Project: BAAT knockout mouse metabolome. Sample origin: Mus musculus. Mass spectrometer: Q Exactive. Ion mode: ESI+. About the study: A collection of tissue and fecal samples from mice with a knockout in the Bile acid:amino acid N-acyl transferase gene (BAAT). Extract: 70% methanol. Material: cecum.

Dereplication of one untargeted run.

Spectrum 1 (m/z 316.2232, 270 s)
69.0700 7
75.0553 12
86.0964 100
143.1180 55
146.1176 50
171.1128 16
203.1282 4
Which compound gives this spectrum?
C15H30N3O4+; most likely C15H29N3O4 as [M+H]+. No structure assigned. Estimated probability 0.98.
Peak assignments: 171.1128 = C8H15N2O2+ | 146.1176 = C7H16NO2+ | 143.1180 = C7H15N2O+ | 86.0964 = C5H12N+ | 75.0553 = C2H7N2O+ | 69.0700 = C5H9+

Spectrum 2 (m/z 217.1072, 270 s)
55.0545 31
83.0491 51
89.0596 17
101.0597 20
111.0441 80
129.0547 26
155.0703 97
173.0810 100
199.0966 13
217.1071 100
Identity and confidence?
The ion is C10H17O5+. Estimated probability 0.99.
Peak assignments: 217.1071 = C10H17O5+ precursor | 199.0966 = C10H15O4+ loss of H2O | 173.0810 = C8H13O4+ loss of C2H4O | 155.0703 = C8H11O3+ loss of C2H6O2 | 129.0547 = C6H9O3+ loss of C4H8O2 | 111.0441 = C6H7O2+ | 101.0597 = C5H9O2+ | 89.0596 = C4H9O2+ | 83.0491 = C5H7O+ | 55.0545 = C4H7+

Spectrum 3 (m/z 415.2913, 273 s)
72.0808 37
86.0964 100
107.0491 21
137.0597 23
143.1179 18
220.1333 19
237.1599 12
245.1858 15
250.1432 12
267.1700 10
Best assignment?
C20H39N4O5+; most likely C20H38N4O5 as [M+H]+. No structure assigned. Estimated probability 0.98.
Peak assignments: 267.1700 = C14H23N2O3+ | 245.1858 = C12H25N2O3+ | 237.1599 = C13H21N2O2+ | 220.1333 = C13H18NO2+ | 143.1179 = C7H15N2O+ | 137.0597 = C8H9O2+ | 107.0491 = C7H7O+ | 86.0964 = C5H12N+ | 72.0808 = C4H10N+
